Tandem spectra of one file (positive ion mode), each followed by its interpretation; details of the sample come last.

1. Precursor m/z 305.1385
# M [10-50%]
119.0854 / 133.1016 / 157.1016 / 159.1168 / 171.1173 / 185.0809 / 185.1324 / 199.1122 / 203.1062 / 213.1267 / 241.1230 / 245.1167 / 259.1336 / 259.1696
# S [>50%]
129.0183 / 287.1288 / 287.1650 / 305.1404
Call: Fragment formulas: 287.1288 C17H19O4+, 129.0183 C5H5O4+. The ion is C17H21O5+. (p = 0.99). RT 0.5 min.

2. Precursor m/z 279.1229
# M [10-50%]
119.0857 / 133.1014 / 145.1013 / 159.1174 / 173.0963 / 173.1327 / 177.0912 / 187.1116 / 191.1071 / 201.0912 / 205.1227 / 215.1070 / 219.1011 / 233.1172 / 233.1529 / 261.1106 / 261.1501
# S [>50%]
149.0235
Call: Main product ions: 233.1172 C14H17O3+, 149.0235 C8H5O3+. Ion C15H19O5+, likely [M+H]+ of C15H18O5; structure open. (p = 0.83). RT 0.3 min.

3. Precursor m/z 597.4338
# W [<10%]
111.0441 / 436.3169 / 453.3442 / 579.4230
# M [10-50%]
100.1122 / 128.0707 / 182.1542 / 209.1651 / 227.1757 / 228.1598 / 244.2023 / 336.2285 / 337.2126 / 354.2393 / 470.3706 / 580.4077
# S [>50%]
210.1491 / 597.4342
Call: Fragment formulas: 580.4077 C30H54N5O6+, 210.1491 C12H20NO2+. Ion C30H57N6O6+, likely [M+H]+ of C30H56N6O6; structure open. Likely class: Fatty Acyls. (p = 0.95). RT 4.5 min.
Possible structures for C30H56N6O6 [M+H]+ (probability): NC(=O)CCCCC(=O)NCCCCCCNC(=O)CCCCC(=O)NCCCCCCNC(=O)CCCCC(N)=O (in silico) (14%) | none of these (86%)

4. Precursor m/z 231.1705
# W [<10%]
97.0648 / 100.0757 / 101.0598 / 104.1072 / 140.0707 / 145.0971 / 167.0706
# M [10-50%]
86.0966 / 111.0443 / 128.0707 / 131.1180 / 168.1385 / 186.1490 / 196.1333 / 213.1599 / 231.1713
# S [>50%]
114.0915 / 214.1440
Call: The ion is C11H23N2O3+. (p = 1.00). RT 2.3 min.
Possible structures for C11H22N2O3 [M+H]+ (probability): 6-(5-hydroxypentanoylamino)hexanamide, NC(=O)CCCCCNC(=O)CCCCO (18%) | none of these (82%)

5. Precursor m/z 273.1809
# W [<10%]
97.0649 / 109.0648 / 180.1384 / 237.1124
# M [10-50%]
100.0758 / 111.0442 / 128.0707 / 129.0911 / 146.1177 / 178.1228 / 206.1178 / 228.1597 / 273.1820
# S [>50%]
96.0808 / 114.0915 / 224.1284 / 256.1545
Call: Ion C13H25N2O4+, likely [M+H]+ of C13H24N2O4; structure open. Likely class: Fatty Acyls. (p = 0.96). RT 4.2 min.
Possible structures for C13H24N2O4 [M+H]+ (probability): COC(=O)CCCCCNC(=O)CCCCC(N)=O (in silico) (19%) | none of these (81%)

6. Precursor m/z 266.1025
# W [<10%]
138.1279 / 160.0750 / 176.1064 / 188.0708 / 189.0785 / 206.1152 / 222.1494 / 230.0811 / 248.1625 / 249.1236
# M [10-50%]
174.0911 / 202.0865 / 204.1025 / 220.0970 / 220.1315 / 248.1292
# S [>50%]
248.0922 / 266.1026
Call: Main product ions: 248.0922 C13H14NO4+, 220.0970 C12H14NO3+. The ion is C13H16NO5+. (p = 1.00). RT 1.7 min.

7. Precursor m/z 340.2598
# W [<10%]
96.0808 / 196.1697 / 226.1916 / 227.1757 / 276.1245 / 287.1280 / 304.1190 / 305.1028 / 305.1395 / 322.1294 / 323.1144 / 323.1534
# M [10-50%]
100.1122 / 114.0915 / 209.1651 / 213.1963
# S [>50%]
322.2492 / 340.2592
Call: Ion C18H34N3O3+, likely [M+H]+ of C18H33N3O3; structure open. (p = 0.90). RT 3.9 min.
Possible structures for C18H33N3O3 [M+H]+ (probability): O=C1CCCCCNC(=O)CCCCC(=O)NCCCCCCN1 (in silico) (17%) | O=C1CCCCCNC(=O)CCCCCNC(=O)CCCCCN1 (12%) | none of these (71%)

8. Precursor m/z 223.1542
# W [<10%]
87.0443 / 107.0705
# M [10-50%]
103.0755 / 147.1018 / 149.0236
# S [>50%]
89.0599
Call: Ion C10H23O5+, likely [M+H]+ of C10H22O5; structure open. Likely class: Organooxygen compounds. (p = 0.98). RT 3.3 min.
Possible structures for C10H22O5 [M+H]+ (probability): CC(O)COC(C)COCCOCCO (in silico) (16%) | 2-[2-[2-(2-hydroxyethoxy)ethoxy]propoxy]propan-1-ol, CC(CO)OCC(C)OCCOCCO (8%) | CC(CO)OC(C)COCCOCCO (in silico) (3%) | none of these (73%)

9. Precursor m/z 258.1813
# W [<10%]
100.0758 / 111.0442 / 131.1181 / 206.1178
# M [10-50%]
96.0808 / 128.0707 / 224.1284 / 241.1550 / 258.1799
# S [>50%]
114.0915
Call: Ion C12H24N3O3+, likely [M+H]+ of C12H23N3O3; structure open. Likely class: Fatty Acyls. (p = 0.96). RT 2.1 min.
Possible structures for C12H23N3O3 [M+H]+ (probability): NC(=O)CCCCCNC(=O)CCCCC(N)=O (in silico) (18%) | none of these (82%)

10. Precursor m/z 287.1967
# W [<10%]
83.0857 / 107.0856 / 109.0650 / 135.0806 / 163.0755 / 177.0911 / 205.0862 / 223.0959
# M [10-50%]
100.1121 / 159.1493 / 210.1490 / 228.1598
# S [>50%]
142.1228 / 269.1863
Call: Ion C14H27N2O4+, likely [M+H]+ of C14H26N2O4; structure open. Likely class: Fatty Acyls. (p = 0.92). RT 4.0 min.
Possible structures for C14H26N2O4 [M+H]+ (probability): CC(=O)NCCCCCCNC(=O)CCCCC(=O)O (in silico) (17%) | none of these (83%)

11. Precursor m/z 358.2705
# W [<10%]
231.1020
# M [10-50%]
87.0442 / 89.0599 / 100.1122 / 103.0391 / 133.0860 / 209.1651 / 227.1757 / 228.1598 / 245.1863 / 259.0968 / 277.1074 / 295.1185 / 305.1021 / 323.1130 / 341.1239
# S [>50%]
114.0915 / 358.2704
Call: Ion C18H36N3O4+, likely [M+H]+ of C18H35N3O4; structure open. Likely class: Fatty Acyls. (p = 0.95). RT 3.3 min.
Possible structures for C18H35N3O4 [M+H]+ (probability): 6-[6-(6-aminohexanoylamino)hexanoylamino]hexanoic acid, NCCCCCC(=O)NCCCCCC(=O)NCCCCCC(=O)O (10%) | none of these (90%)

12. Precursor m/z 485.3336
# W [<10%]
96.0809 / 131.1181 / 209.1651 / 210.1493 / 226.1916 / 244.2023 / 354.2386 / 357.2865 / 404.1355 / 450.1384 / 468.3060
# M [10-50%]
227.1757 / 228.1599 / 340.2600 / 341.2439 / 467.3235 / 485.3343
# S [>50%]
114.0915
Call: Fragments: 340.2600 C18H34N3O3+, 228.1599 C12H22NO3+, 227.1757 C12H23N2O2+, 114.0915 C6H12NO+. Ion C24H45N4O6+, likely [M+H]+ of C24H44N4O6; structure open. Likely class: Carboxylic acids and derivatives. (p = 0.90). RT 4.3 min.

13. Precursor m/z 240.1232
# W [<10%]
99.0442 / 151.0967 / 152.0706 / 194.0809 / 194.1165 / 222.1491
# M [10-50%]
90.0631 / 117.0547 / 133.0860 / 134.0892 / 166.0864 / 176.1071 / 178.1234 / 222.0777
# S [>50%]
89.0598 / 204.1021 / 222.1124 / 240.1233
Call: Fragments: 222.1124 C12H16NO3+, 204.1021 C12H14NO2+, 89.0598 C4H9O2+. Ion C12H18NO4+, likely [M+H]+ of C12H17NO4; structure open. (p = 0.98). RT 2.4 min.

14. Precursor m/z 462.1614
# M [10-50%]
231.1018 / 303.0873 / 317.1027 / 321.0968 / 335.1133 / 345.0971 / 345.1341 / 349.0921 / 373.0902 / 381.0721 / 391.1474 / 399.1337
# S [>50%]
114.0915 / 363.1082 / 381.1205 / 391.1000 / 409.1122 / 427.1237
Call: Main product ions: 409.1122 C19H21O10+, 363.1082 C18H19O8+. The ion is C19H28NO12+. (p = 1.00). RT 2.6 min.

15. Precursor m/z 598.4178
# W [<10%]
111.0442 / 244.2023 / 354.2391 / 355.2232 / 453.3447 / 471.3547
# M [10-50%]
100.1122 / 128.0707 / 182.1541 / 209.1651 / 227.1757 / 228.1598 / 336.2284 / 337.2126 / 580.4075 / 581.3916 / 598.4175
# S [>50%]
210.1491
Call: Ion C30H56N5O7+, likely [M+H]+ of C30H55N5O7; structure open. Likely class: Fatty Acyls. (p = 0.93). RT 4.9 min.

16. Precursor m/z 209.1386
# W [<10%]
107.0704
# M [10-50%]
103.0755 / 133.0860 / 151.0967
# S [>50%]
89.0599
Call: Ion C9H21O5+, likely [M+H]+ of C9H20O5; structure open. Likely class: Organooxygen compounds. (p = 0.99). RT 2.6 min.

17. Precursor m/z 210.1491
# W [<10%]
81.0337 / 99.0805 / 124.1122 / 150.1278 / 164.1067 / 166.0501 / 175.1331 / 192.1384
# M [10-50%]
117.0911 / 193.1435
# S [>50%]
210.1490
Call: Assigned ions: 192.1384 C12H18NO+, 117.0911 C6H13O2+. The ion is C12H20NO2+. (p = 0.99). RT 3.6 min.

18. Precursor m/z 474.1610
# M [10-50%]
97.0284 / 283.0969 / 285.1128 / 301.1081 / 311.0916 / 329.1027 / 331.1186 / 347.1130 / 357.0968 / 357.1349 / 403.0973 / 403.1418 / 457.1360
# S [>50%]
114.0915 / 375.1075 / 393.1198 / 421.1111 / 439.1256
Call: Fragments: 375.1075 C19H19O8+, 347.1130 C18H19O7+. The ion is C20H28NO12+. (p = 0.97). RT 2.7 min.

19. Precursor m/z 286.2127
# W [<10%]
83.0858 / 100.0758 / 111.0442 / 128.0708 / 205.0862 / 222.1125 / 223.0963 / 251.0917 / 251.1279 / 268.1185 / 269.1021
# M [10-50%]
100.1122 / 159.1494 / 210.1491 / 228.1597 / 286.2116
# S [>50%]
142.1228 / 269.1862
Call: Fragment formulas: 269.1862 C14H25N2O3+, 142.1228 C8H16NO+, 100.1122 C6H14N+. Ion C14H28N3O3+, likely [M+H]+ of C14H27N3O3; structure open. (p = 0.85). RT 3.3 min.

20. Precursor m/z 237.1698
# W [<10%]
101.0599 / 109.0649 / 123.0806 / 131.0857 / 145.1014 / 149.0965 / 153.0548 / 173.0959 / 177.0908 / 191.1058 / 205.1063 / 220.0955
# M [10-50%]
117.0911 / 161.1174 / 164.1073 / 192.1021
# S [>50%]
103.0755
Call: Ion C11H25O5+, likely [M+H]+ of C11H24O5; structure open. Likely class: Organooxygen compounds. (p = 0.99). RT 3.9 min.

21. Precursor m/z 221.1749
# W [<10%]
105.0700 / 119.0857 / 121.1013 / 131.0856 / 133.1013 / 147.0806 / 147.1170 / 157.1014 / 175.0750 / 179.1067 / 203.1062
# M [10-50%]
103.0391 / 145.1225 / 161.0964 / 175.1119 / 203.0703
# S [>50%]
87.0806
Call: Ion C11H25O4+, likely [M+H]+ of C11H24O4; structure open. Likely class: Organooxygen compounds. (p = 0.98). RT 5.7 min.

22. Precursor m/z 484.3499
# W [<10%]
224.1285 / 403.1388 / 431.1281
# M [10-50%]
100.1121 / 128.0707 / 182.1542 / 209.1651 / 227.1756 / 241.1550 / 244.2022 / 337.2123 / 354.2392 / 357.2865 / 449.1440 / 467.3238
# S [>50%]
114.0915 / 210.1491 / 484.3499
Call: Ion C24H46N5O5+, likely [M+H]+ of C24H45N5O5; structure open. (p = 0.97). RT 4.0 min.

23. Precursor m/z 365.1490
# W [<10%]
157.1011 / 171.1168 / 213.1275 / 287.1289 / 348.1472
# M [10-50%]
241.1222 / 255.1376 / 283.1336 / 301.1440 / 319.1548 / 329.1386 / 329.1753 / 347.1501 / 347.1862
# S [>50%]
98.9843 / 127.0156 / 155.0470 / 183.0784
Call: Peaks explained: 183.0784 C6H16O4P+, 98.9843 H4O4P+. The ion is C12H31O8P2+. (p = 1.00). RT 5.5 min.

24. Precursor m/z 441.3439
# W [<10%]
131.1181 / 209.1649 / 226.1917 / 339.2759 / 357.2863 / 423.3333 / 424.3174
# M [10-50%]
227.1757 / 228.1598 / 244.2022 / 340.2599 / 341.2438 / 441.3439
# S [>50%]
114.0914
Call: Fragment formulas: 227.1757 C12H23N2O2+, 114.0914 C6H12NO+. Ion formula probably C23H45N4O4+. (p = 0.68). RT 5.3 min.

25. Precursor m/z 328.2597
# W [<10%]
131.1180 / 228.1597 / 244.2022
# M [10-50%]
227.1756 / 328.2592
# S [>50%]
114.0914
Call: Ion C17H34N3O3+, likely [M+H]+ of C17H33N3O3; structure open. Likely class: Fatty Acyls. (p = 0.93). RT 4.9 min.

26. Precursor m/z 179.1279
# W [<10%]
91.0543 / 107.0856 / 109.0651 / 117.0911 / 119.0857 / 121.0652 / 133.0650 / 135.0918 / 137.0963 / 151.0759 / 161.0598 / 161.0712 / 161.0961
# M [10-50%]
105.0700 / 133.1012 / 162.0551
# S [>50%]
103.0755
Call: Ion C8H19O4+, likely [M+H]+ of C8H18O4; structure open. (p = 0.97). RT 2.7 min.
Possible structures for C8H18O4 [M+H]+ (probability): 2-(2-(2-ethoxyethoxy)ethoxy)ethanol, COCCOCCOCCOC (13%) | 3-[3-(2-hydroxyethoxy)propoxy]propan-1-ol, OCCCOCCCOCCO (4%) | none of these (83%)

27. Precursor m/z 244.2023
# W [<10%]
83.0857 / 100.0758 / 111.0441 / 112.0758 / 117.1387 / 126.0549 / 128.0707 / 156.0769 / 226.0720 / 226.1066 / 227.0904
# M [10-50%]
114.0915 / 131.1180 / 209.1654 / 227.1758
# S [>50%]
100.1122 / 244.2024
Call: Ion C12H26N3O2+, likely [M+H]+ of C12H25N3O2; structure open. (p = 0.92). RT 1.1 min.
Possible structures for C12H25N3O2 [M+H]+ (probability): N'-(6-aminohexyl)hexanediamide, NCCCCCCNC(=O)CCCCC(N)=O (52%) | none of these (48%)

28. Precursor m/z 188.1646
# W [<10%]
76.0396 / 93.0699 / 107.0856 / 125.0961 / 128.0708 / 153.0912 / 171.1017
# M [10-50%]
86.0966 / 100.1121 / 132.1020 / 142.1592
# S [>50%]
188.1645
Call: Fragments: 142.1592 C9H20N+, 132.1020 C6H14NO2+, 125.0961 C8H13O+, 107.0856 C8H11+, 100.1121 C6H14N+, 86.0966 C5H12N+. Ion C10H22NO2+, likely [M+H]+ of C10H21NO2; structure open. Likely class: Carboxylic acids and derivatives. (p = 0.98). RT 3.5 min.
Possible structures for C10H21NO2 [M+H]+ (probability): 2-(dibutylamino)acetic acid, CCCCN(CCCC)CC(=O)O (36%) | none of these (64%)

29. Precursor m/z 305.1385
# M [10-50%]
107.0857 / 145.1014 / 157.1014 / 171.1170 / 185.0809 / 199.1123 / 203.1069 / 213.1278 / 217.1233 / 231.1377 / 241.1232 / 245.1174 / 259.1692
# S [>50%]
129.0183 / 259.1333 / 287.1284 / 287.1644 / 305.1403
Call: Fragments: 287.1284 C17H19O4+, 259.1333 C16H19O3+, 171.1170 C13H15+, 129.0183 C5H5O4+. The ion is C17H21O5+. (p = 0.99). RT 0.1 min.

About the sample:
Source given for the study: environmental samples
Instrument: Q Exactive
Study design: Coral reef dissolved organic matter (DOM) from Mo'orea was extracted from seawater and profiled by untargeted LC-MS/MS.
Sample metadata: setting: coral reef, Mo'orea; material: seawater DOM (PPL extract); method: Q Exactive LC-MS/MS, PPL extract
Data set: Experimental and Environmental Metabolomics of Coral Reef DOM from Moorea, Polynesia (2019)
